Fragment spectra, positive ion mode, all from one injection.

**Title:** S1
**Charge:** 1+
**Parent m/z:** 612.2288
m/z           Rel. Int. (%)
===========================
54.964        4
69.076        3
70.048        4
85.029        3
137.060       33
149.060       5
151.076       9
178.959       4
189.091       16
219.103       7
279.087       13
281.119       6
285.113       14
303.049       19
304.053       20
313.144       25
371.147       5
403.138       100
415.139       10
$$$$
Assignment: Likely formula C28H34O14 ([M+NH4]+, ion C28H38NO14+). Confidence 0.91. It comes off at 256 s.
Annotated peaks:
415.139 C22H23O8+
403.138 C21H23O8+
313.144 C19H21O4+
303.049 C15H11O7+
285.113 C17H17O4+
281.119 C18H17O3+
279.087 C14H15O6+
219.103 C13H15O3+
189.091 C12H13O2+
151.076 C9H11O2+
149.060 C9H9O2+
137.060 C8H9O2+

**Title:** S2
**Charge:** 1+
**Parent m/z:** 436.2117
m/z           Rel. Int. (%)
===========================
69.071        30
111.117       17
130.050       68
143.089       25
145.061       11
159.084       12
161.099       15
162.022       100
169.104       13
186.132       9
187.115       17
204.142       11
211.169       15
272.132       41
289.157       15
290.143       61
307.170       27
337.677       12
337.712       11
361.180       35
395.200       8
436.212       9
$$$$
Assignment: Likely formula C18H33N3O7S ([M+H]+, ion C18H34N3O7S+). Likely class: Carboxylic acids and derivatives. Confidence 0.95. It comes off at 286 s.
Annotated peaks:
436.212 C18H34N3O7S+ precursor
361.180 C16H29N2O5S+ (C2H5NO2 lost)
307.170 C13H27N2O4S+
290.143 C13H24NO4S+
289.157 C13H25N2O3S+
272.132 C13H22NO3S+
211.169 C13H23O2+
204.142 C10H22NOS+
187.115 C10H19OS+
186.132 C10H20NS+
169.104 C10H17S+
162.022 C5H8NO3S+
161.099 C8H17OS+
159.084 C8H15OS+
145.061 C5H9N2O3+
143.089 C8H15S+
130.050 C5H8NO3+
111.117 C8H15+
69.071 C5H9+

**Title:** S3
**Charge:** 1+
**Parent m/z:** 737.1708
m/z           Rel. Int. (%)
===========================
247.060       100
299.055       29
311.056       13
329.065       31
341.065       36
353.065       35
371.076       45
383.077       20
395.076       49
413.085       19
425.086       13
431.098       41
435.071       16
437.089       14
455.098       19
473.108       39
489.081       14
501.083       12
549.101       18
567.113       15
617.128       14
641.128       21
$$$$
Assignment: Likely formula C36H32O17 ([M+H]+, ion C36H33O17+). Confidence 0.95. It comes off at 248 s.
Annotated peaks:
641.128 C34H25O13+ (C2H8O4 lost)
617.128 C32H25O13+
567.113 C28H23O13+
549.101 C28H21O12+
501.083 C27H17O10+
489.081 C26H17O10+
473.108 C23H21O11+
455.098 C23H19O10+
437.089 C23H17O9+
435.071 C23H15O9+
431.098 C21H19O10+
425.086 C22H17O9+
413.085 C21H17O9+
395.076 C21H15O8+
383.077 C20H15O8+
371.076 C19H15O8+
353.065 C19H13O7+
341.065 C18H13O7+
329.065 C17H13O7+
311.056 C17H11O6+
299.055 C16H11O6+
247.060 C13H11O5+

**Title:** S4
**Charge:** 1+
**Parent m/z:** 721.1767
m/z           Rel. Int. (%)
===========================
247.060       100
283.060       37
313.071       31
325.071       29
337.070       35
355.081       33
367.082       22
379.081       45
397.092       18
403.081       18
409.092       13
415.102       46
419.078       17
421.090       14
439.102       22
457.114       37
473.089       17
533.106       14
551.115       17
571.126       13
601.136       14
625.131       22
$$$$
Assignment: Likely formula C36H32O16 ([M+H]+, ion C36H33O16+). Confidence 0.99. It comes off at 269 s.
Annotated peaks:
601.136 C32H25O12+
571.126 C31H23O11+
533.106 C28H21O11+
473.089 C26H17O9+
457.114 C23H21O10+
439.102 C23H19O9+
421.090 C23H17O8+
419.078 C23H15O8+
415.102 C21H19O9+
409.092 C22H17O8+
403.081 C23H15O7+
397.092 C21H17O8+
379.081 C21H15O7+
367.082 C20H15O7+
355.081 C19H15O7+
337.070 C19H13O6+
325.071 C18H13O6+
313.071 C17H13O6+
283.060 C16H11O5+
247.060 C13H11O5+

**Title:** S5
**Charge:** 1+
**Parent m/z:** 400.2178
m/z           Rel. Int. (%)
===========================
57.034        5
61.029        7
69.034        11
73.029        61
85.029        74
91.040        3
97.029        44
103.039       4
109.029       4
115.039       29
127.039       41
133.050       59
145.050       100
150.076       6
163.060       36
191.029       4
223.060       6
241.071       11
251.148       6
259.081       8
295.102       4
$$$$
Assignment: Likely formula C16H30O10 ([M+NH4]+, ion C16H34NO10+). Likely class: Fatty Acyls. Confidence 1.00. It comes off at 234 s.
Possible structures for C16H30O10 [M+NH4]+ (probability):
0.10 CC(C)CCOC1OC(COC2OCC(O)C(O)C2O)C(O)C(O)C1O
0.08 CCCCCOC1OC(COC2OCC(O)C(O)C2O)C(O)C(O)C1O (in silico)
0.82 not listed
Annotated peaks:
251.148 C11H23O6+
163.060 C6H11O5+
150.076 C5H12NO4+
145.050 C6H9O4+
133.050 C5H9O4+
127.039 C6H7O3+
115.039 C5H7O3+
109.029 C6H5O2+
97.029 C5H5O2+
85.029 C4H5O2+
73.029 C3H5O2+
69.034 C4H5O+
61.029 C2H5O2+
57.034 C3H5O+

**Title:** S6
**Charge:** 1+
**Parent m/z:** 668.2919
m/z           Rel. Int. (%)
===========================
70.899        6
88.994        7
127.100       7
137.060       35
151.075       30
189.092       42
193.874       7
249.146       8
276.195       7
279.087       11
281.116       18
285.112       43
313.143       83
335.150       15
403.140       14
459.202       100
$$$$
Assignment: Likely formula C32H42O14 ([M+NH4]+, ion C32H46NO14+). Likely class: 2-arylbenzofuran flavonoids. Confidence 0.92. It comes off at 395 s.
Annotated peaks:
459.202 C25H31O8+
403.140 C21H23O8+
335.150 C18H23O6+
313.143 C19H21O4+
285.112 C17H17O4+
281.116 C18H17O3+
279.087 C14H15O6+
276.195 C17H26NO2+
189.092 C12H13O2+
151.075 C9H11O2+
137.060 C8H9O2+

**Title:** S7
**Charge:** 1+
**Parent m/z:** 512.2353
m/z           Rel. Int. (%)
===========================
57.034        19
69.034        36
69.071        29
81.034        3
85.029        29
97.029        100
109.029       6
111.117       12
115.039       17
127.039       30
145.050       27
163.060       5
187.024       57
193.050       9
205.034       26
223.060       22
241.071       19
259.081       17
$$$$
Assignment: Likely formula C21H34O13 ([M+NH4]+, ion C21H38NO13+). Likely class: Fatty Acyls. Confidence 0.90. It comes off at 301 s.
Annotated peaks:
259.081 C11H15O7+
241.071 C11H13O6+
223.060 C11H11O5+
205.034 C7H9O7+
193.050 C10H9O4+
187.024 C7H7O6+
163.060 C6H11O5+
145.050 C6H9O4+
127.039 C6H7O3+
115.039 C5H7O3+
111.117 C8H15+
109.029 C6H5O2+
97.029 C5H5O2+
85.029 C4H5O2+
69.071 C5H9+
69.034 C4H5O+
57.034 C3H5O+

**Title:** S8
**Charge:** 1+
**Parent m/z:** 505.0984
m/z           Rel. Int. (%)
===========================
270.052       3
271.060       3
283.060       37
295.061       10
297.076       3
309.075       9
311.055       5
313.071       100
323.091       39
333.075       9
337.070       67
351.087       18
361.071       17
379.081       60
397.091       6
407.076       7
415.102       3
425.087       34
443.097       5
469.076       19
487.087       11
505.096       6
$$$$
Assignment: Ion formula C23H21O13+; adduct and structure open. Likely class: Flavonoids. Confidence 1.00. It comes off at 261 s.
Annotated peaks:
505.096 C23H21O13+ precursor
487.087 C23H19O12+ (H2O lost)
469.076 C23H17O11+ (2 H2O lost)
443.097 C22H19O10+ (CH2O3 lost)
425.087 C22H17O9+ (CH4O4 lost)
407.076 C22H15O8+ (CH6O5 lost)
397.091 C21H17O8+
379.081 C21H15O7+
361.071 C21H13O6+
351.087 C20H15O6+
337.070 C19H13O6+
333.075 C20H13O5+
323.091 C19H15O5+
313.071 C17H13O6+
311.055 C17H11O6+
309.075 C18H13O5+
295.061 C17H11O5+
283.060 C16H11O5+

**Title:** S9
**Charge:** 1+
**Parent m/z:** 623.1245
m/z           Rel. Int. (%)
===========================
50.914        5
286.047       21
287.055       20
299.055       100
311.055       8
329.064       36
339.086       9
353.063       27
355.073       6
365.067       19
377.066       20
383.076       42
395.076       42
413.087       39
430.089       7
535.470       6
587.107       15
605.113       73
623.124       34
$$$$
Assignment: Likely formula C27H26O17 ([M+H]+, ion C27H27O17+). Likely class: Flavonoids. Confidence 0.98. It comes off at 257 s.
Possible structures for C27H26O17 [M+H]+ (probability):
0.17 O=C(O)CC(O)(CC(=O)OCC1OC(c2c(O)cc3oc(-c4ccc(O)c(O)c4)cc(=O)c3c2O)C(O)C(O)C1O)C(=O)O (in silico)
0.83 not listed
Annotated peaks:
623.124 C27H27O17+ precursor
605.113 C27H25O16+ (H2O lost)
587.107 C27H23O15+ (2 H2O lost)
413.087 C21H17O9+
395.076 C21H15O8+
383.076 C20H15O8+
377.066 C21H13O7+
365.067 C20H13O7+
339.086 C19H15O6+
311.055 C17H11O6+
299.055 C16H11O6+
287.055 C15H11O6+
286.047 C15H10O6+•

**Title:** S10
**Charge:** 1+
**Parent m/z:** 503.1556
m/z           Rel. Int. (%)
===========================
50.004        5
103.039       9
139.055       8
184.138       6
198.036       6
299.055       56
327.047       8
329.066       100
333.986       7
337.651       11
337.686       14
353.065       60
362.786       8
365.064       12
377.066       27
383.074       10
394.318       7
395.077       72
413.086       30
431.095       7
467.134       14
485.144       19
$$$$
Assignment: Ion formula C25H27O11+; adduct and structure open. Confidence 0.98. It comes off at 357 s.
Annotated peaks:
485.144 C25H25O10+ (H2O lost)
467.134 C25H23O9+ (2 H2O lost)
413.086 C21H17O9+ (C4H10O2 lost)
353.065 C19H13O7+
329.066 C17H13O7+
299.055 C16H11O6+
139.055 C11H7+
103.039 C4H7O3+

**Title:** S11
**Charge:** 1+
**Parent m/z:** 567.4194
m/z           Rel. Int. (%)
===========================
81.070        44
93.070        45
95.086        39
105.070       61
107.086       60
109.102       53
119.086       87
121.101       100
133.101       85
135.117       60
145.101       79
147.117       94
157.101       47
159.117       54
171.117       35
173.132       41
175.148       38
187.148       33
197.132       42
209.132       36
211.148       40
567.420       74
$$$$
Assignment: Likely formula C40H54O2 ([M+H]+, ion C40H55O2+). Likely class: Prenol lipids. Confidence 0.84. It comes off at 474 s.
Possible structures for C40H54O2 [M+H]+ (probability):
0.11 Diatoxanthin, CC(C#CC1=C(C)CC(O)CC1(C)C)=CC=CC(C)=CC=CC=C(C)C=CC=C(C)C=CC1=C(C)CC(O)CC1(C)C
0.89 not listed
Annotated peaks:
567.420 C40H55O2+ precursor
211.148 C16H19+
209.132 C16H17+
197.132 C15H17+
187.148 C14H19+
175.148 C13H19+
173.132 C13H17+
171.117 C13H15+
159.117 C12H15+
157.101 C12H13+
147.117 C11H15+
145.101 C11H13+
135.117 C10H15+
133.101 C10H13+
121.101 C9H13+
119.086 C9H11+
109.102 C8H13+
107.086 C8H11+
105.070 C8H9+
95.086 C7H11+
93.070 C7H9+
81.070 C6H9+

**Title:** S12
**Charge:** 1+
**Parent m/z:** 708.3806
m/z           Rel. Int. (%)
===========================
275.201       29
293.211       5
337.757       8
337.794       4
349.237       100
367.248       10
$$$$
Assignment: Likely formula C33H54O15 ([M+NH4]+, ion C33H58NO15+). Likely class: Fatty Acyls. Confidence 0.97. It comes off at 373 s.
Possible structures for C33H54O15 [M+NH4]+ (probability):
0.11 CCC=CCC1C(=O)C=CC1CCCCCCCC(=O)OC(CO)COC1OC(COC2OC(CO)C(O)C(O)C2O)C(O)C(O)C1O
0.04 CCC=CCC1C(=O)C=CC1CCCCCCCC(=O)OCC(O)COC1OC(COC2OC(CO)C(O)C(O)C2O)C(O)C(O)C1O (in silico)
0.85 not listed
Annotated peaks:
367.248 C21H35O5+
349.237 C21H33O4+
293.211 C18H29O3+
275.201 C18H27O2+

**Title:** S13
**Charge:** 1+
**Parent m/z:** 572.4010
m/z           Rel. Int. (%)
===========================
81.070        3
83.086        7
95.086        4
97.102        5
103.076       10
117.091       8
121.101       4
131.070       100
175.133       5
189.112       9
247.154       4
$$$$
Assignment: Likely formula C27H54O11 ([M+NH4]+, ion C27H58NO11+). Confidence 0.95. It comes off at 430 s.
Possible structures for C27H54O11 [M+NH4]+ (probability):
0.12 CC(O)COC(C)COC(C)COC(C)COC(C)COC(C)COC(C)COC(C)COC(C)C(=O)O (in silico)
0.05 CC(O)COC(C)COC(C)COC(C)COC(C)COC(C)COC(C)COC(C)COCCC(=O)O
0.05 CC(O)COC(C)COC(C)COC(C)C(=O)OC(C)COC(C)COC(C)COC(C)COC(C)CO
0.78 not listed
Annotated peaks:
189.112 C9H17O4+
175.133 C9H19O3+
131.070 C6H11O3+
117.091 C6H13O2+
103.076 C5H11O2+
97.102 C7H13+
83.086 C6H11+

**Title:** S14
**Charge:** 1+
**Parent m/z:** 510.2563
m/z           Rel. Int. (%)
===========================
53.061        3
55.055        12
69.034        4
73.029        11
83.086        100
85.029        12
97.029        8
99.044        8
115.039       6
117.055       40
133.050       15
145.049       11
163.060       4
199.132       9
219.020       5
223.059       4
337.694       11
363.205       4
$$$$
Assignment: Likely formula C22H36O12 ([M+NH4]+, ion C22H40NO12+). Confidence 0.97. It comes off at 321 s.
Annotated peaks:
199.132 C11H19O3+
163.060 C6H11O5+
145.049 C6H9O4+
133.050 C5H9O4+
117.055 C5H9O3+
115.039 C5H7O3+
99.044 C5H7O2+
97.029 C5H5O2+
85.029 C4H5O2+
83.086 C6H11+
73.029 C3H5O2+
55.055 C4H7+

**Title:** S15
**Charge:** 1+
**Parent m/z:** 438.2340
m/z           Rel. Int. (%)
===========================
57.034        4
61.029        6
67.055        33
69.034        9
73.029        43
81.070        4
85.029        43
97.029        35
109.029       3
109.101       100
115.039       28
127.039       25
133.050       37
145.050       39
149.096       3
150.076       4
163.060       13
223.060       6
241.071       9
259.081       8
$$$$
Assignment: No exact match. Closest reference: 1-Octen-3-yl primeveroside, C=CC(CCCCC)OC1OC(COC2OCC(O)C(O)C2O)C(O)C(O)C1O ([M+NH4]+ 440.2490), shifted by -2.0157 (-H2). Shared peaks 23, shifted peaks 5. So [M+NH4]+ of C19H32O10. The scaffold is a hypothesis. It comes off at 283 s.
Annotated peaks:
223.060 C11H11O5+
163.060 C6H11O5+
150.076 C5H12NO4+
145.050 C6H9O4+
133.050 C5H9O4+
127.039 C6H7O3+
115.039 C5H7O3+
109.101 C8H13+
109.029 C6H5O2+
97.029 C5H5O2+
85.029 C4H5O2+
81.070 C6H9+
73.029 C3H5O2+
69.034 C4H5O+
67.055 C5H7+
61.029 C2H5O2+
57.034 C3H5O+

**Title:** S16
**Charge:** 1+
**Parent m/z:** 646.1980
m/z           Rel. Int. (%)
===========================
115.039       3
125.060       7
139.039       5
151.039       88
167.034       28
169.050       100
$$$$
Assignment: Likely formula C27H32O17 ([M+NH4]+, ion C27H36NO17+). Likely class: Tannins. Confidence 0.98. It comes off at 251 s.
Annotated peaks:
169.050 C8H9O4+
167.034 C8H7O4+
151.039 C8H7O3+
139.039 C7H7O3+
125.060 C7H9O2+

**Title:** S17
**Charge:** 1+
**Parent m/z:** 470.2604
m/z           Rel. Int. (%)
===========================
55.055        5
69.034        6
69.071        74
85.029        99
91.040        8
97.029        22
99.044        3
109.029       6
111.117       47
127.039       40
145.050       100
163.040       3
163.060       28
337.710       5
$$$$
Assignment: Likely formula C20H36O11 ([M+NH4]+, ion C20H40NO11+). Likely class: Fatty Acyls. Confidence 0.99. It comes off at 291 s.
Annotated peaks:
163.060 C6H11O5+
145.050 C6H9O4+
127.039 C6H7O3+
111.117 C8H15+
109.029 C6H5O2+
97.029 C5H5O2+
91.040 C3H7O3+
85.029 C4H5O2+
69.071 C5H9+
69.034 C4H5O+
55.055 C4H7+

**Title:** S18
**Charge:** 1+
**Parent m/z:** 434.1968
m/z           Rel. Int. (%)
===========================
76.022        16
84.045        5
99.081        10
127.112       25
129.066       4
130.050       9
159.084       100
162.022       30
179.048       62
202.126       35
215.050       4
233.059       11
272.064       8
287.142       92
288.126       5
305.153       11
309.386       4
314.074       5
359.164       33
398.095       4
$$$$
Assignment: Likely formula C18H31N3O7S ([M+H]+, ion C18H32N3O7S+). Likely class: Carboxylic acids and derivatives. Confidence 0.97. It comes off at 292 s.
Possible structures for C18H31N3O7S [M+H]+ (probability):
0.21 CCCCCC(=O)CCSCC(NC(=O)CCC(N)C(=O)O)C(=O)NCC(=O)O (in silico)
0.79 not listed
Annotated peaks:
359.164 C16H27N2O5S+ (C2H5NO2 lost)
305.153 C13H25N2O4S+
288.126 C13H22NO4S+
287.142 C13H23N2O3S+
202.126 C10H20NOS+
162.022 C5H8NO3S+
159.084 C8H15OS+
130.050 C5H8NO3+
129.066 C5H9N2O2+
127.112 C8H15O+
99.081 C6H11O+
84.045 C4H6NO+
76.022 C2H6NS+

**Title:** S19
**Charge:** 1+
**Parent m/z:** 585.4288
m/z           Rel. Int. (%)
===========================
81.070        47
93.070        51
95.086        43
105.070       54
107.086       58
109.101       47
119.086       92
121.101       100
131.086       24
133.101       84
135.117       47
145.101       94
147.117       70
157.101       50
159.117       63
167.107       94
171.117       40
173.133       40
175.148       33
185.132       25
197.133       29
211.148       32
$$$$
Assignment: Level 3: C40H56O3 | [M+H]+ | Antheraxanthin or isomer | CC(C=CC=C(C)C=CC1=C(C)CC(O)CC1(C)C)=CC=CC=C(C)C=CC=C(C)C=CC12OC1(C)CC(O)CC2(C)C. Compound class: Lipids and lipid-like molecules > Prenol lipids. It comes off at 471 s.
Annotated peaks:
211.148 C16H19+
197.133 C15H17+
185.132 C14H17+
175.148 C13H19+
173.133 C13H17+
171.117 C13H15+
159.117 C12H15+
157.101 C12H13+
147.117 C11H15+
145.101 C11H13+
135.117 C10H15+
133.101 C10H13+
131.086 C10H11+
121.101 C9H13+
119.086 C9H11+
109.101 C8H13+
107.086 C8H11+
105.070 C8H9+
95.086 C7H11+
93.070 C7H9+

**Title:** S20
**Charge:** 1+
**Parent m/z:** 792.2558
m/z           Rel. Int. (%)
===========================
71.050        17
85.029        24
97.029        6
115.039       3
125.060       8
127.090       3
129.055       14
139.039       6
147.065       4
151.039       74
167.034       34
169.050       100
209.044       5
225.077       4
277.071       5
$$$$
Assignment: Likely formula C33H42O21 ([M+NH4]+, ion C33H46NO21+). Confidence 0.97. It comes off at 244 s.
Annotated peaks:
277.071 C14H13O6+
209.044 C10H9O5+
169.050 C8H9O4+
167.034 C8H7O4+
151.039 C8H7O3+
147.065 C6H11O4+
139.039 C7H7O3+
129.055 C6H9O3+
125.060 C7H9O2+
97.029 C5H5O2+
85.029 C4H5O2+
71.050 C4H7O+

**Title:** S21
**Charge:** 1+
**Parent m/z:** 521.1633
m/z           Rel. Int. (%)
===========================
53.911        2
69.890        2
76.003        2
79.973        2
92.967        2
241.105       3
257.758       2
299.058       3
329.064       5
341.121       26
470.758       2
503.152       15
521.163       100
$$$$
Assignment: Ion formula C23H30NaO12+; adduct and structure open. Confidence 0.92. It comes off at 391 s.
Annotated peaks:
521.163 C23H30NaO12+ precursor
503.152 C23H28NaO11+ (H2O lost)
341.121 C14H22NaO8+
329.064 C15H14NaO7+
299.058 C7H16NaO11+
241.105 C10H18NaO5+

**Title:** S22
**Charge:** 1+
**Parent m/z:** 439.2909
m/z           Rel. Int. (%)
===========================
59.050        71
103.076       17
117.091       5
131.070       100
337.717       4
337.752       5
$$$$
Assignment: Likely formula C21H42O9 ([M+H]+, ion C21H43O9+). Likely class: Organooxygen compounds. Confidence 0.97. It comes off at 379 s.
Possible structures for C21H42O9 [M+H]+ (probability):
0.17 CC(O)COC(C)COC(C)COC(C)COC(C)COC(C)COC(C)C(=O)O (in silico)
0.08 CC(O)COC(C)COC(C)COC(C)COC(C)COC(C)COCCC(=O)O
0.75 not listed
Annotated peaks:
131.070 C6H11O3+
117.091 C6H13O2+
103.076 C5H11O2+
59.050 C3H7O+

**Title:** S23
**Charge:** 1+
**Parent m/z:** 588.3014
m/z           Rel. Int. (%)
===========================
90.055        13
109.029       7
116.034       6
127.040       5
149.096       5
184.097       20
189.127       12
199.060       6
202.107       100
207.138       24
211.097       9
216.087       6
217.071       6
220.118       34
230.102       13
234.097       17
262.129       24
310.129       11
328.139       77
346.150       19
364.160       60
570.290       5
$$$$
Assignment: Ion formula C28H46NO12+; adduct and structure open. Confidence 0.95. It comes off at 268 s.
Annotated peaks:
570.290 C28H44NO11+ (H2O lost)
364.160 C15H26NO9+
346.150 C15H24NO8+
328.139 C15H22NO7+
310.129 C15H20NO6+
262.129 C11H20NO6+
234.097 C9H16NO6+
230.102 C10H16NO5+
220.118 C9H18NO5+
217.071 C9H13O6+
216.087 C9H14NO5+
211.097 C11H15O4+
207.138 C13H19O2+
202.107 C9H16NO4+
199.060 C9H11O5+
189.127 C13H17O+
184.097 C9H14NO3+
149.096 C10H13O+
127.040 C6H7O3+
116.034 C4H6NO3+
109.029 C6H5O2+
90.055 C3H8NO2+

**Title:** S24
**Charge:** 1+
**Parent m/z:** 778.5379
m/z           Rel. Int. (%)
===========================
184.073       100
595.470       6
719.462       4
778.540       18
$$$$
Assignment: [M+H]+ of PC 36:6, C44H76NO8P. Confidence 0.97. It comes off at 464 s.
Annotated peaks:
778.540 C44H77NO8P+ precursor
595.470 C32H68O7P+
184.073 C5H15NO4P+

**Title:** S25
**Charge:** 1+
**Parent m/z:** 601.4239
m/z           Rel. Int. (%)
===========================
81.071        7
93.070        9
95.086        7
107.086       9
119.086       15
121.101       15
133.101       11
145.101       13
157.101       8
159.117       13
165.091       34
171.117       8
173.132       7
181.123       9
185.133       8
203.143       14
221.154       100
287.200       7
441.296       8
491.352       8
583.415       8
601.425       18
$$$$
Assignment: Ion formula C40H57O4+; adduct and structure open. Likely class: Prenol lipids. Confidence 1.00. It comes off at 483 s.
Annotated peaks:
601.425 C40H57O4+ precursor
583.415 C40H55O3+ (H2O lost)
491.352 C33H47O3+
287.200 C19H27O2+
221.154 C14H21O2+
203.143 C14H19O+
185.133 C14H17+
181.123 C11H17O2+
173.132 C13H17+
171.117 C13H15+
165.091 C10H13O2+
159.117 C12H15+
157.101 C12H13+
145.101 C11H13+
133.101 C10H13+
121.101 C9H13+
119.086 C9H11+
107.086 C8H11+
95.086 C7H11+
93.070 C7H9+
81.071 C6H9+

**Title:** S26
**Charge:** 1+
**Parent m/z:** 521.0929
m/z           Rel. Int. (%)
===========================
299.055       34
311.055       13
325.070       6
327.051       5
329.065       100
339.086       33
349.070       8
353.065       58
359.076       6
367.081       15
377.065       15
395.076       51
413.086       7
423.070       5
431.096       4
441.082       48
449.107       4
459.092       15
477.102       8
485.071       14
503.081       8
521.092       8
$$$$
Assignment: Ion formula C23H21O14+; adduct and structure open. Confidence 1.00. It comes off at 241 s.
Annotated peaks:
521.092 C23H21O14+ precursor
503.081 C23H19O13+ (H2O lost)
485.071 C23H17O12+ (2 H2O lost)
477.102 C22H21O12+ (CO2 lost)
459.092 C22H19O11+ (CH2O3 lost)
441.082 C22H17O10+ (CH4O4 lost)
423.070 C22H15O9+ (CH6O5 lost)
413.086 C21H17O9+
395.076 C21H15O8+
377.065 C21H13O7+
367.081 C20H15O7+
359.076 C18H15O8+
353.065 C19H13O7+
349.070 C20H13O6+
339.086 C19H15O6+
329.065 C17H13O7+
327.051 C17H11O7+
325.070 C18H13O6+
311.055 C17H11O6+
299.055 C16H11O6+

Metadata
Organism: Begonia
Mass spectrometer: Orbitrap Fusion
Setting: botanical garden, adult live plants
Material: leaf
Project: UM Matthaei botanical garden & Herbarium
Keywords: Plant peptides
